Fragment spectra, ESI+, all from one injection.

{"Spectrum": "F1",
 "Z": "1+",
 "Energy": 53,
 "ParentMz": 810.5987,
 "data": [[58.066, 45, "C3H8N+"], [60.081, 233, "C3H10N+"], [70.065, 31], [71.073, 674], [72.077, 24], [86.097, 901, "C5H12N+"], [87.100, 30], [98.984, 1000, "H4O4P+"], [104.107, 53, "C5H14NO+"], [116.995, 21], [125.000, 564, "C2H6O4P+"], [184.074, 359, "C5H15NO4P+"], [185.078, 21], [794.590, 28]]}
Assignment: [M+H]+ of PC 38:4, C46H84NO8P. (p = 0.97). Retention 8.4 min.

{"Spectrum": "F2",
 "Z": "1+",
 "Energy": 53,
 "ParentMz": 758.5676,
 "data": [[56.050, 146], [58.066, 46], [60.081, 218], [71.073, 676], [86.097, 897, "C5H12N+"], [98.984, 1000, "H4O4P+"], [104.107, 84, "C5H14NO+"], [116.995, 26], [125.000, 543, "C2H6O4P+"], [184.074, 442, "C5H15NO4P+"], [738.047, 20], [758.573, 419, "C42H81NO8P+ (precursor)"]]}
Assignment: C42H80NO8P, seen as [M+H]+: PC 34:2. Only the total of carbons and double bonds is known. (phosphatidylcholine). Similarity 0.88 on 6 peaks. Retention 8.1 min.

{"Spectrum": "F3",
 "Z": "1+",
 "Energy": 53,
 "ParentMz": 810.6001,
 "data": [[58.065, 48, "C3H8N+"], [60.081, 236, "C3H10N+"], [71.073, 651], [72.076, 55], [86.097, 989, "C5H12N+"], [87.100, 100], [98.984, 1000, "H4O4P+"], [100.989, 32], [104.107, 77, "C5H14NO+"], [125.000, 603, "C2H6O4P+"], [126.003, 28], [127.004, 21], [184.074, 472, "C5H15NO4P+"], [185.077, 51]]}
Assignment: [M+H]+ of PC 38:4, C46H84NO8P. (p = 0.97). Retention 8.3 min.

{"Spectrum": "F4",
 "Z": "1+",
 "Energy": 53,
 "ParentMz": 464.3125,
 "data": [[53.039, 118, "C4H5+"], [55.055, 861, "C4H7+"], [56.050, 535, "C3H6N+"], [56.058, 186], [57.034, 94, "C3H5O+"], [57.070, 86, "C4H9+"], [58.065, 95, "C3H8N+"], [67.055, 561, "C5H7+"], [68.050, 203, "C4H6N+"], [68.058, 173], [69.070, 258, "C5H9+"], [70.065, 190, "C4H8N+"], [74.061, 81, "C3H8NO+"], [79.055, 132, "C6H7+"], [81.070, 301, "C6H9+"], [82.066, 300, "C5H8N+"], [82.073, 120], [84.081, 435, "C5H10N+"], [85.084, 112], [91.952, 179], [95.086, 198, "C7H11+"], [96.081, 92, "C6H10N+"], [98.984, 1000, "H4O4P+"], [159.824, 83], [192.039, 89], [192.986, 79], [197.178, 77], [198.216, 81], [216.131, 92], [222.790, 81], [293.305, 311], [311.314, 211], [447.307, 161]]}
Assignment: Composition C23H47NO6P+; not identified further. This ion alone may not settle the call. (p = 0.94). Retention 7.9 min.

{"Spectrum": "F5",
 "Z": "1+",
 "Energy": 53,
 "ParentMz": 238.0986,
 "data": [[67.054, 35, "C5H7+"], [70.958, 24], [72.937, 48], [89.039, 99, "C7H5+"], [99.000, 47, "C5H4Cl+"], [115.055, 70, "C9H7+"], [116.062, 74], [125.016, 1000, "C7H6Cl+ chlorobenzyl"], [128.063, 86], [129.070, 67, "C10H9+"], [153.071, 38], [154.078, 20], [163.032, 63, "C10H8Cl+"], [165.011, 20, "C9H6ClO+"], [179.063, 80], [207.058, 43], [220.089, 48], [238.100, 201, "C13H17ClNO+ (precursor)"]]}
Assignment: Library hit: Ketamine; C13H16ClNO; [M+H]+; C1CCC(=O)C(NC)(c2ccccc2Cl)C1. (Benzenoids > Benzene and substituted derivatives). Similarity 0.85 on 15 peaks. Retention 7.9 min.

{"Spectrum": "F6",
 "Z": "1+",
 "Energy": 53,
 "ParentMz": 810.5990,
 "data": [[58.066, 53, "C3H8N+"], [60.081, 239, "C3H10N+"], [70.065, 20], [71.073, 683], [86.097, 975, "C5H12N+"], [98.984, 1000, "H4O4P+"], [104.107, 83, "C5H14NO+"], [125.000, 570, "C2H6O4P+"], [184.074, 446, "C5H15NO4P+"], [810.602, 362, "C46H85NO8P+ (precursor)"]]}
Assignment: [M+H]+ of PC 38:4, C46H84NO8P. (p = 0.97). Retention 8.2 min.

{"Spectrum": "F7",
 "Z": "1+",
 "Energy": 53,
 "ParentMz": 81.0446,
 "data": [[51.987, 39], [53.998, 116], [54.034, 1000, "C3H4N+"], [59.089, 48], [60.021, 45], [68.026, 39], [81.045, 366, "C4H5N2+ (precursor)"]]}
Assignment: Likely formula C4H4N2 ([M+H]+, ion C4H5N2+). (p = 0.97). Retention 8.5 min.
Ranked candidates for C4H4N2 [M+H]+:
  Pyrimidine, c1cncnc1 0.15
  Pyrazine, c1cnccn1 0.09
  Pyridazine, c1ccnnc1 0.03
  something else 0.73

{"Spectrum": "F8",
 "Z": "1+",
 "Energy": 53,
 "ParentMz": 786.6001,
 "data": [[56.050, 117, "C3H6N+"], [58.065, 49, "C3H8N+"], [60.081, 255, "C3H10N+"], [70.065, 20], [71.073, 647], [72.076, 61], [86.097, 963, "C5H12N+"], [87.100, 122], [98.984, 1000, "H4O4P+"], [100.989, 35], [104.107, 84, "C5H14NO+"], [125.000, 614, "C2H6O4P+"], [126.003, 34], [127.004, 26], [184.074, 516, "C5H15NO4P+"], [185.077, 72], [186.078, 26]]}
Assignment: Lipid: PC 36:2 (C44H84NO8P, [M+H]+). Only the total of carbons and double bonds is known. Retention 8.4 min.

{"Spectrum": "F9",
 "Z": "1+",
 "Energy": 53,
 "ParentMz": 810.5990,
 "data": [[58.066, 48, "C3H8N+"], [60.081, 224, "C3H10N+"], [71.073, 619], [72.076, 59], [86.097, 864, "C5H12N+"], [87.100, 101], [98.984, 1000, "H4O4P+"], [104.107, 70, "C5H14NO+"], [125.000, 564, "C2H6O4P+"], [126.004, 25], [184.074, 417, "C5H15NO4P+"], [185.077, 48]]}
Assignment: [M+H]+ of PC 38:4, C46H84NO8P. (p = 0.97). Retention 8.2 min.

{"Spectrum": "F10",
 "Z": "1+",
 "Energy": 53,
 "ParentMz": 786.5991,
 "data": [[56.050, 112, "C3H6N+"], [58.065, 53, "C3H8N+"], [60.081, 246, "C3H10N+"], [71.073, 633], [72.076, 68], [86.097, 974, "C5H12N+"], [87.100, 128], [98.984, 1000, "H4O4P+"], [104.107, 79, "C5H14NO+"], [125.000, 633, "C2H6O4P+"], [126.004, 34], [184.074, 545, "C5H15NO4P+"], [185.077, 75]]}
Assignment: phosphatidylcholine; PC 36:2; C44H84NO8P; [M+H]+. Sum composition; the individual chains are not resolved. Retention 8.3 min.

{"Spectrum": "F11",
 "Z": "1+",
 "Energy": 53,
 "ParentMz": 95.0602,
 "data": [[54.034, 1000, "C3H4N+"], [55.042, 41], [91.952, 60], [95.061, 66, "C5H7N2+ (precursor)"]]}
Assignment: Composition C5H7N2+; not identified further. (p = 1.00). Retention 8.2 min.

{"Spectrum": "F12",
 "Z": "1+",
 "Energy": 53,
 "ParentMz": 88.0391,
 "data": [[58.065, 36], [59.073, 30], [70.066, 73], [71.013, 1000, "C3H3O2+"], [88.040, 199, "C3H6NO2+ (precursor)"]]}
Assignment: Composition C3H6NO2+; not identified further. (p = 1.00). Retention 7.7 min.

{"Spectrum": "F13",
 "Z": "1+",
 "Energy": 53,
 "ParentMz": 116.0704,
 "data": [[58.066, 77, "C3H8N+"], [59.050, 48, "C3H7O+"], [70.065, 1000, "C4H8N+"], [71.013, 317, "C3H3O2+"], [83.998, 45], [88.040, 242, "C3H6NO2+"], [116.071, 164, "C5H10NO2+ (precursor)"]]}
Assignment: Likely formula C5H9NO2 ([M+H]+, ion C5H10NO2+). Likely class: Carboxylic acids and derivatives. (p = 0.88). Retention 7.7 min.
Ranked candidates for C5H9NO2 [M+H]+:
  Proline, O=C(O)C1CCCN1 0.41
  something else 0.59

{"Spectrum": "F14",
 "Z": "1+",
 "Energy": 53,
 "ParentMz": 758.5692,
 "data": [[56.050, 102, "C3H6N+"], [58.065, 43, "C3H8N+"], [60.081, 240, "C3H10N+"], [71.073, 584], [72.076, 37], [86.097, 1000, "C5H12N+"], [87.100, 86], [98.984, 881, "H4O4P+"], [100.989, 23], [104.107, 85, "C5H14NO+"], [125.000, 612, "C2H6O4P+"], [126.003, 23], [184.074, 577, "C5H15NO4P+"], [185.077, 50]]}
Assignment: phosphatidylcholine; PC 34:2; C42H80NO8P; [M+H]+. Retention 8.4 min.

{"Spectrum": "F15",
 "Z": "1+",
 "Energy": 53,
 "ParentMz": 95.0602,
 "data": [[54.034, 1000, "C3H4N+"], [55.042, 34], [78.034, 28], [95.061, 41, "C5H7N2+ (precursor)"]]}
Assignment: Composition C5H7N2+; not identified further. (p = 0.96). Retention 7.8 min.

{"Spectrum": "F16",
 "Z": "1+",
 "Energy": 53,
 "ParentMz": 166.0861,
 "data": [[53.039, 32, "C4H5+"], [79.054, 74, "C6H7+ from *c1ccccc1"], [91.055, 105, "C7H7+ benzyl/tropylium"], [93.070, 70, "C7H9+ from *Cc1ccccc1"], [95.049, 159, "C6H7O+"], [103.055, 633, "C8H7+"], [105.045, 43], [120.081, 1000, "C8H10N+ phenylalanine immonium"], [166.087, 22, "C9H12NO2+ (precursor)"]]}
Assignment: C9H11NO2, seen as [M+H]+. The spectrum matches Phenylalanine, NC(Cc1ccccc1)C(=O)O (MSI level 2). Class: Carboxylic acids and derivatives. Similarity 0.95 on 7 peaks. Retention 8.4 min.

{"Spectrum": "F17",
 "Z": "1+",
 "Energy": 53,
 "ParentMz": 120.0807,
 "data": [[51.023, 19], [53.039, 61, "C4H5+"], [77.039, 48, "C6H5+"], [91.055, 188, "C7H7+"], [93.070, 90, "C7H9+"], [95.049, 279], [102.047, 22], [103.055, 707, "C8H7+"], [105.045, 84], [118.065, 24], [120.081, 1000, "C8H10N+ (precursor)"]]}
Assignment: Composition C8H10N+; not identified further. Possibly formed in the source. (p = 1.00). Retention 8.4 min.

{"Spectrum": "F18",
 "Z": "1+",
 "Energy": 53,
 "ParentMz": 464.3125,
 "data": [[53.039, 57, "C4H5+"], [55.055, 729, "C4H7+"], [56.050, 646, "C3H6N+"], [57.034, 101, "C3H5O+"], [57.070, 276, "C4H9+"], [58.066, 196, "C3H8N+"], [62.060, 44, "C2H8NO+"], [67.055, 238, "C5H7+"], [68.050, 240, "C4H6N+"], [69.058, 48], [69.070, 292, "C5H9+"], [70.066, 258, "C4H8N+"], [71.086, 85, "C5H11+"], [74.060, 70, "C3H8NO+"], [79.055, 39], [81.070, 115, "C6H9+"], [82.065, 235, "C5H8N+"], [83.086, 177, "C6H11+"], [84.081, 898, "C5H10N+"], [91.950, 90], [95.086, 75, "C7H11+"], [96.081, 51, "C6H10N+"], [97.102, 57, "C7H13+"], [98.097, 71, "C6H12N+"], [98.984, 1000, "H4O4P+"], [140.866, 36], [155.011, 112, "C3H8O5P+"], [294.316, 944, "C20H40N+"], [312.326, 387, "C20H42NO+"], [423.290, 68, "C21H44O6P+"], [448.320, 229]]}
Assignment: Composition C23H47NO6P+; not identified further. This ion alone may not settle the call. (p = 0.95). Retention 7.9 min.

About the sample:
Species: Rattus norvegicus
MS platform: Thermo Q Exactive Orbitrap
Preparation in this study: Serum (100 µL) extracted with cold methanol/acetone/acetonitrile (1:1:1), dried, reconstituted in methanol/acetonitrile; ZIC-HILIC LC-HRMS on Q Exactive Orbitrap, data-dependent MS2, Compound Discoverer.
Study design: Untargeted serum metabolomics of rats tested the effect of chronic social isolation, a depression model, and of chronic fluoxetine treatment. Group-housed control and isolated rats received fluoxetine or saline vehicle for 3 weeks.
This injection: dose: 15 mg/kg/day; treatment: fluoxetine; health: control (group housed); time: 3 weeks treatment; material: serum
Dataset: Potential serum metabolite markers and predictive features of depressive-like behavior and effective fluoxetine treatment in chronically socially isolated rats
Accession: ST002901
